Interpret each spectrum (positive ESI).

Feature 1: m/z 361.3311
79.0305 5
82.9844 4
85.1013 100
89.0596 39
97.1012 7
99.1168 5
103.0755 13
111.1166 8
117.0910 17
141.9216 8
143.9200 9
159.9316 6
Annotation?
Ion C21H45O4+, likely [M+H]+ of C21H44O4; structure open. Estimated probability 0.95.
Ranked candidates for C21H44O4 [M+H]+: 2-[2-(2-pentadecoxyethoxy)ethoxy]ethanol, CCCCCCCCCCCCCCCOCCOCCOCCO, p=0.16 | 1-[1-(1-dodecoxypropan-2-yloxy)propan-2-yloxy]propan-2-ol, CCCCCCCCCCCCOCC(C)OCC(C)OCC(C)O, p=0.03 | not listed, p=0.81
Fragment ions: 85.1013 = C6H13+ | 97.1012 = C7H13+ | 99.1168 = C7H15+ | 103.0755 = C5H11O2+ | 111.1166 = C8H15+ | 117.0910 = C6H13O2+

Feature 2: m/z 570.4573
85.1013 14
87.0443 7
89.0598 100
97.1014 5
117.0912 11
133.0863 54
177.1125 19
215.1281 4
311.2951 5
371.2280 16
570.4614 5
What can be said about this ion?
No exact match. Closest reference: Polidocanol, CCCCCCCCCCCCOCCOCCOCCOCCOCCOCCOCCOCCOCCO ([M+NH4]+ 600.4681), shifted by -30.0106 (-CH2O). (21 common, 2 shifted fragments) Formula C29H60O9, [M+NH4]+. The formula is firmer than the structure.
Fragment ions: 85.1013 = C6H13+ | 87.0443 = C4H7O2+ | 89.0598 = C4H9O2+ | 97.1014 = C7H13+ | 117.0912 = C6H13O2+ | 133.0863 = C6H13O3+ | 177.1125 = C8H17O4+ | 371.2280 = C16H35O9+ loss of C13H29N | 570.4614 = precursor

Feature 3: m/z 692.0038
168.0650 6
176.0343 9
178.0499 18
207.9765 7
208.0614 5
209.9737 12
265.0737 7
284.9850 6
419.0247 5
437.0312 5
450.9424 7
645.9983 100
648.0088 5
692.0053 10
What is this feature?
No confident match or formula.

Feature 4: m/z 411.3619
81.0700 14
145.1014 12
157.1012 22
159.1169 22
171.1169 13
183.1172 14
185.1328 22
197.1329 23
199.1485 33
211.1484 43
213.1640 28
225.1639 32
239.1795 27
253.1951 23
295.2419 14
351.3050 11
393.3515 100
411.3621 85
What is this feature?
Ion formula C29H47O+; adduct and structure open. Likely class: Steroids and steroid derivatives. Estimated probability 0.99.
Fragment ions: 81.0700 = C6H9+ | 145.1014 = C11H13+ | 157.1012 = C12H13+ | 159.1169 = C12H15+ | 171.1169 = C13H15+ | 183.1172 = C14H15+ | 185.1328 = C14H17+ | 197.1329 = C15H17+ | 199.1485 = C15H19+ | 211.1484 = C16H19+ | 213.1640 = C16H21+ loss of C13H26O | 225.1639 = C17H21+ loss of C12H26O | 239.1795 = C18H23+ loss of C11H24O | 253.1951 = C19H25+ loss of C10H22O | 295.2419 = C22H31+ loss of C7H16O | 351.3050 = C26H39+ loss of C3H8O | 393.3515 = C29H45+ loss of H2O | 411.3621 = precursor

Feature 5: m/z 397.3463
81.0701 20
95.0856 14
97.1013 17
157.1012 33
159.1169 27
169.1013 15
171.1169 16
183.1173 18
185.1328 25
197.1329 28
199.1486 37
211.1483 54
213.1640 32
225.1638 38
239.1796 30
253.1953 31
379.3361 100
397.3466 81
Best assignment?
Ion formula C28H45O+; adduct and structure open. Likely class: Steroids and steroid derivatives. Estimated probability 1.00.
Fragment ions: 81.0701 = C6H9+ | 95.0856 = C7H11+ | 97.1013 = C7H13+ | 157.1012 = C12H13+ | 159.1169 = C12H15+ | 169.1013 = C13H13+ | 171.1169 = C13H15+ | 183.1173 = C14H15+ | 185.1328 = C14H17+ | 197.1329 = C15H17+ | 199.1486 = C15H19+ loss of C13H26O | 211.1483 = C16H19+ loss of C12H26O | 213.1640 = C16H21+ loss of C12H24O | 225.1638 = C17H21+ loss of C11H24O | 239.1796 = C18H23+ loss of C10H22O | 253.1953 = C19H25+ loss of C9H20O | 379.3361 = C28H43+ loss of H2O | 397.3466 = precursor

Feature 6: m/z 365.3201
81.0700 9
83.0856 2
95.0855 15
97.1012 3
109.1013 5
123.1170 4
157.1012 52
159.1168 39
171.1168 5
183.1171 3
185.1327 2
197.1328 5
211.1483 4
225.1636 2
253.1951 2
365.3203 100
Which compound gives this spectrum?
Ion formula probably C27H41+. Estimated probability 0.78.
Fragment ions: 81.0700 = C6H9+ | 83.0856 = C6H11+ | 95.0855 = C7H11+ | 97.1012 = C7H13+ | 109.1013 = C8H13+ | 123.1170 = C9H15+ | 157.1012 = C12H13+ | 159.1168 = C12H15+ | 171.1168 = C13H15+ loss of C14H26 | 183.1171 = C14H15+ loss of C13H26 | 185.1327 = C14H17+ loss of C13H24 | 197.1328 = C15H17+ loss of C12H24 | 211.1483 = C16H19+ loss of C11H22 | 225.1636 = C17H21+ loss of C10H20 | 253.1951 = C19H25+ loss of C8H16 | 365.3203 = precursor

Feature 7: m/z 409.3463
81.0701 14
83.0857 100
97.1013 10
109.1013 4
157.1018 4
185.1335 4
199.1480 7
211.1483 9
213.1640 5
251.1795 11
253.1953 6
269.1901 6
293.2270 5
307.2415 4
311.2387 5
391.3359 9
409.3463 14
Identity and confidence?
Ion formula C29H45O+; adduct and structure open. Likely class: Steroids and steroid derivatives. Estimated probability 0.99.
Fragment ions: 81.0701 = C6H9+ | 83.0857 = C6H11+ | 97.1013 = C7H13+ | 109.1013 = C8H13+ | 157.1018 = C12H13+ | 185.1335 = C14H17+ | 199.1480 = C15H19+ | 211.1483 = C16H19+ loss of C13H26O | 213.1640 = C16H21+ loss of C13H24O | 251.1795 = C19H23+ loss of C10H22O | 253.1953 = C19H25+ loss of C10H20O | 269.1901 = C19H25O+ loss of C10H20 | 293.2270 = C22H29+ loss of C7H16O | 307.2415 = C23H31+ loss of C6H14O | 391.3359 = C29H43+ loss of H2O | 409.3463 = precursor

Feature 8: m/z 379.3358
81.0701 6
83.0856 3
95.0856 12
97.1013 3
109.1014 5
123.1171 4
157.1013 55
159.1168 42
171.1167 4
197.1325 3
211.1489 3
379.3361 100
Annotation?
Ion formula C28H43+; adduct and structure open. Estimated probability 0.93.
Fragment ions: 81.0701 = C6H9+ | 83.0856 = C6H11+ | 95.0856 = C7H11+ | 97.1013 = C7H13+ | 109.1014 = C8H13+ | 123.1171 = C9H15+ | 157.1013 = C12H13+ | 159.1168 = C12H15+ | 171.1167 = C13H15+ | 197.1325 = C15H17+ loss of C13H26 | 211.1489 = C16H19+ loss of C12H24 | 379.3361 = precursor

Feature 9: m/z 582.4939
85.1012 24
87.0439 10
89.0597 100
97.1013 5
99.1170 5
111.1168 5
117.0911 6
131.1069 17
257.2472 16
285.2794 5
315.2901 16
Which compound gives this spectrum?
Ion C31H68NO8+, likely [M+NH4]+ of C31H64O8; structure open. Estimated probability 0.95.
Fragment ions: 85.1012 = C6H13+ | 87.0439 = C4H7O2+ | 97.1013 = C7H13+ | 99.1170 = C7H15+ | 111.1168 = C8H15+ | 117.0911 = C6H13O2+ | 131.1069 = C7H15O2+ | 257.2472 = C16H33O2+ | 285.2794 = C18H37O2+ | 315.2901 = C19H39O3+

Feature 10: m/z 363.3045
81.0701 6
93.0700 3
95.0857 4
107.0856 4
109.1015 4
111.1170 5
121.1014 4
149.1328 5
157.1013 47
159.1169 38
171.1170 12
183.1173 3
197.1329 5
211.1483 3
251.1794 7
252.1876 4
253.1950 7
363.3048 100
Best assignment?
Ion formula probably C27H39+. Estimated probability 0.87.
Fragment ions: 81.0701 = C6H9+ | 93.0700 = C7H9+ | 95.0857 = C7H11+ | 107.0856 = C8H11+ | 109.1015 = C8H13+ | 111.1170 = C8H15+ | 121.1014 = C9H13+ | 149.1328 = C11H17+ | 157.1013 = C12H13+ | 159.1169 = C12H15+ | 171.1170 = C13H15+ loss of C14H24 | 183.1173 = C14H15+ loss of C13H24 | 197.1329 = C15H17+ loss of C12H22 | 211.1483 = C16H19+ loss of C11H20 | 251.1794 = C19H23+ loss of C8H16 | 253.1950 = C19H25+ loss of C8H14 | 363.3048 = precursor

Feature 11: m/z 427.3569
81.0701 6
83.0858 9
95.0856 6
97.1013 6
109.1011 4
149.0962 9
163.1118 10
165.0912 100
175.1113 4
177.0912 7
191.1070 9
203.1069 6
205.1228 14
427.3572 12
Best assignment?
Ion formula C29H47O2+; adduct and structure open. Likely class: Prenol lipids. Estimated probability 0.94.
Fragment ions: 81.0701 = C6H9+ | 83.0858 = C6H11+ | 95.0856 = C7H11+ | 97.1013 = C7H13+ | 109.1011 = C8H13+ | 149.0962 = C10H13O+ | 163.1118 = C11H15O+ | 165.0912 = C10H13O2+ | 175.1113 = C12H15O+ | 177.0912 = C11H13O2+ | 191.1070 = C12H15O2+ | 203.1069 = C13H15O2+ | 205.1228 = C13H17O2+ | 427.3572 = precursor

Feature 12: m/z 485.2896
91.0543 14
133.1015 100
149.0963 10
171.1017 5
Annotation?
C29H40O6, [M+H]+: CCCc1ccc(C2OC(C(O)CO)C3OC(c4ccc(CCC)cc4)OC(CCC)C3O2)cc1 or an isomer (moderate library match). Class: Benzene and substituted derivatives.
Fragment ions: 91.0543 = C7H7+ | 133.1015 = C10H13+ | 149.0963 = C10H13O+

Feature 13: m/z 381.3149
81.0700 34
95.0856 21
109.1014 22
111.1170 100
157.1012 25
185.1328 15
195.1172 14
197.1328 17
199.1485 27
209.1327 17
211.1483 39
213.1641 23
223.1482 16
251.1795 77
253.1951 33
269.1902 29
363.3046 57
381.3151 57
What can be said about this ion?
Ion formula C27H41O+; adduct and structure open. Likely class: Steroids and steroid derivatives. Estimated probability 1.00.
Fragment ions: 81.0700 = C6H9+ | 95.0856 = C7H11+ | 109.1014 = C8H13+ | 111.1170 = C8H15+ | 157.1012 = C12H13+ | 185.1328 = C14H17+ loss of C13H24O | 195.1172 = C15H15+ loss of C12H26O | 197.1328 = C15H17+ loss of C12H24O | 199.1485 = C15H19+ loss of C12H22O | 209.1327 = C16H17+ loss of C11H24O | 211.1483 = C16H19+ loss of C11H22O | 213.1641 = C16H21+ loss of C11H20O | 223.1482 = C17H19+ loss of C10H22O | 251.1795 = C19H23+ loss of C8H18O | 253.1951 = C19H25+ loss of C8H16O | 269.1902 = C19H25O+ loss of C8H16 | 363.3046 = C27H39+ loss of H2O | 381.3151 = precursor

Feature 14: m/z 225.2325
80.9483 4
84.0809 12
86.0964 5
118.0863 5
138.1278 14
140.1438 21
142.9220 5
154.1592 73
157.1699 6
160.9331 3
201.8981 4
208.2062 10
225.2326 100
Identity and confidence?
Ion C14H29N2+, likely [M+H]+ of C14H28N2; structure open. Estimated probability 0.94.
Fragment ions: 84.0809 = C5H10N+ loss of C9H19N | 86.0964 = C5H12N+ loss of C9H17N | 138.1278 = C9H16N+ loss of C5H13N | 140.1438 = C9H18N+ loss of C5H11N | 154.1592 = C10H20N+ loss of C4H9N | 157.1699 = C9H21N2+ loss of C5H8 | 208.2062 = C14H26N+ loss of NH3 | 225.2326 = precursor

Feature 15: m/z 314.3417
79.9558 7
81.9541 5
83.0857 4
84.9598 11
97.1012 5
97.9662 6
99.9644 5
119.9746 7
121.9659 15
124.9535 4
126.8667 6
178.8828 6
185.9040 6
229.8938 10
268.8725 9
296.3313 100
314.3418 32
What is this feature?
Ion C20H44NO+, likely [M+H]+ of C20H43NO; structure open. Estimated probability 0.99.
Fragment ions: 83.0857 = C6H11+ | 97.1012 = C7H13+ | 296.3313 = C20H42N+ loss of H2O | 314.3418 = precursor

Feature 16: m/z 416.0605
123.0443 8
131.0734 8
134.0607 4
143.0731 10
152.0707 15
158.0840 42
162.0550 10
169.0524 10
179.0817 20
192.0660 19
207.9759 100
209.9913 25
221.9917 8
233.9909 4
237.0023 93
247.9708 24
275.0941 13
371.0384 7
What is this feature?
Ion C19H19BrN3O3+, likely [M+H]+ of C19H18BrN3O3; structure open. Estimated probability 0.98.
Ranked candidates for C19H18BrN3O3 [M+H]+: NC(Cc1c[nH]c2cc(Br)ccc12)C(=O)NC=Cc1ccc(O)c(O)c1 (in silico), p=0.18 | not listed, p=0.82
Fragment ions: 123.0443 = C7H7O2+ | 134.0607 = C8H8NO+ | 152.0707 = C8H10NO2+ | 158.0840 = C10H10N2+• | 162.0550 = C9H8NO2+ | 179.0817 = C9H11N2O2+ | 192.0660 = C10H10NO3+ | 207.9759 = C9H7BrN+ | 209.9913 = C9H9BrN+ | 221.9917 = C10H9BrN+ loss of C9H10N2O3 | 233.9909 = C11H9BrN+ loss of C8H10N2O3 | 237.0023 = C10H10BrN2+ loss of C9H9NO3 | 247.9708 = C11H7BrNO+ loss of C8H12N2O2 | 275.0941 = C18H13NO2+• | 371.0384 = C18H16BrN2O2+ loss of CH3NO

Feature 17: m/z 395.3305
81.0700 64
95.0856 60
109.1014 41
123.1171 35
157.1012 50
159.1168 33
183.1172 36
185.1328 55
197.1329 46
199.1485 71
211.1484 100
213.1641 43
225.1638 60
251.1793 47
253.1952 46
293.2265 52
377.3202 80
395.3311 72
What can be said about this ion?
Ion formula C28H43O+; adduct and structure open. Estimated probability 1.00.
Fragment ions: 81.0700 = C6H9+ | 95.0856 = C7H11+ | 109.1014 = C8H13+ | 123.1171 = C9H15+ | 157.1012 = C12H13+ | 159.1168 = C12H15+ | 183.1172 = C14H15+ | 185.1328 = C14H17+ | 197.1329 = C15H17+ loss of C13H26O | 199.1485 = C15H19+ loss of C13H24O | 211.1484 = C16H19+ loss of C12H24O | 213.1641 = C16H21+ loss of C12H22O | 225.1638 = C17H21+ loss of C11H22O | 251.1793 = C19H23+ loss of C9H20O | 253.1952 = C19H25+ loss of C9H18O | 293.2265 = C22H29+ loss of C6H14O | 377.3202 = C28H41+ loss of H2O | 395.3311 = precursor

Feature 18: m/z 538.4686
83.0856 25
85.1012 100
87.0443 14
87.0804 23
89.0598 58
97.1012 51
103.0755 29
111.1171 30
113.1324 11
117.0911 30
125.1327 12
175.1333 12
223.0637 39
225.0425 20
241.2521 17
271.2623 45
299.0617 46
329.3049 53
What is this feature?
Ion C29H64NO7+, likely [M+NH4]+ of C29H60O7; structure open. Likely class: Organooxygen compounds. Estimated probability 0.95.
Fragment ions: 83.0856 = C6H11+ | 85.1012 = C6H13+ | 87.0443 = C4H7O2+ | 87.0804 = C5H11O+ | 97.1012 = C7H13+ | 103.0755 = C5H11O2+ | 111.1171 = C8H15+ | 113.1324 = C8H17+ | 117.0911 = C6H13O2+ | 125.1327 = C9H17+ | 175.1333 = C9H19O3+ | 241.2521 = C16H33O+

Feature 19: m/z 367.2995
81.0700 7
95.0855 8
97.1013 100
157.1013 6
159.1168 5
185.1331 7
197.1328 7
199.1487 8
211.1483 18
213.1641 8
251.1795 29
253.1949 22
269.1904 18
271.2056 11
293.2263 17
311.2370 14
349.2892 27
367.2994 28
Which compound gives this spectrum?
Ion formula C26H39O+; adduct and structure open. Likely class: Steroids and steroid derivatives. Estimated probability 0.99.
Fragment ions: 81.0700 = C6H9+ | 95.0855 = C7H11+ | 97.1013 = C7H13+ | 157.1013 = C12H13+ | 159.1168 = C12H15+ | 185.1331 = C14H17+ loss of C12H22O | 197.1328 = C15H17+ loss of C11H22O | 199.1487 = C15H19+ loss of C11H20O | 211.1483 = C16H19+ loss of C10H20O | 213.1641 = C16H21+ loss of C10H18O | 251.1795 = C19H23+ loss of C7H16O | 253.1949 = C19H25+ loss of C7H14O | 269.1904 = C19H25O+ loss of C7H14 | 271.2056 = C19H27O+ loss of C7H12 | 293.2263 = C22H29+ loss of C4H10O | 311.2370 = C22H31O+ loss of C4H8 | 349.2892 = C26H37+ loss of H2O | 367.2994 = precursor

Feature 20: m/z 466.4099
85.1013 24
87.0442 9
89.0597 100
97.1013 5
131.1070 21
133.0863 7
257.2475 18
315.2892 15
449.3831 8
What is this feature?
Ion C25H56NO6+, likely [M+NH4]+ of C25H52O6; structure open. Likely class: Organooxygen compounds. Estimated probability 0.96.
Ranked candidates for C25H52O6 [M+NH4]+: CCCCCCCCCCCCOCCOCCOCC(C)OCC(C)OCC(C)O (in silico), p=0.11 | CCCCCCCCCCCCOCC(C)OCC(C)OCC(C)OCCOCCO, p=0.06 | not listed, p=0.83
Fragment ions: 85.1013 = C6H13+ | 87.0442 = C4H7O2+ | 97.1013 = C7H13+ | 131.1070 = C7H15O2+ | 449.3831 = C25H53O6+ loss of NH3

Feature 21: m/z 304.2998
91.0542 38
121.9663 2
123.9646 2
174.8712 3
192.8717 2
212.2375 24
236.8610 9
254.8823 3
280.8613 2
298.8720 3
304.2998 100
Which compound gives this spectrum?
Ion formula C21H38N+; adduct and structure open. Likely class: Benzene and substituted derivatives. Estimated probability 0.99.
Fragment ions: 91.0542 = C7H7+ | 212.2375 = C14H30N+ loss of C7H8 | 304.2998 = precursor

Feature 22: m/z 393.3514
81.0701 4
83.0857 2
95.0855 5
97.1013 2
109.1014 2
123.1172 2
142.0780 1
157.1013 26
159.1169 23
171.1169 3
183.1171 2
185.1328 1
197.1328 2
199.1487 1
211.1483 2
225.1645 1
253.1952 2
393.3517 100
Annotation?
Ion formula C29H45+; adduct and structure open. Another ion of the same compound would help confirm this. Estimated probability 0.96.
Fragment ions: 81.0701 = C6H9+ | 83.0857 = C6H11+ | 95.0855 = C7H11+ | 97.1013 = C7H13+ | 109.1014 = C8H13+ | 123.1172 = C9H15+ | 157.1013 = C12H13+ | 159.1169 = C12H15+ | 171.1169 = C13H15+ | 183.1171 = C14H15+ | 185.1328 = C14H17+ | 197.1328 = C15H17+ loss of C14H28 | 199.1487 = C15H19+ loss of C14H26 | 211.1483 = C16H19+ loss of C13H26 | 225.1645 = C17H21+ loss of C12H24 | 253.1952 = C19H25+ loss of C10H20 | 393.3517 = precursor

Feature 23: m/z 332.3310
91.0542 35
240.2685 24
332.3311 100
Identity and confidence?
Ion formula C23H42N+; adduct and structure open. Likely class: Benzene and substituted derivatives. Estimated probability 1.00.
Fragment ions: 91.0542 = C7H7+ | 240.2685 = C16H34N+ loss of C7H8 | 332.3311 = precursor

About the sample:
Mass spectrometer: Q Exactive
Preparation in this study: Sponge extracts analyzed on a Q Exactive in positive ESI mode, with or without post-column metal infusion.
Material: sponge extract
Method: positive mode, Fe/Cu/Zn infusion
Project: 06102022 QE pos-mode
Tags: sponge, metal, halogen
Repository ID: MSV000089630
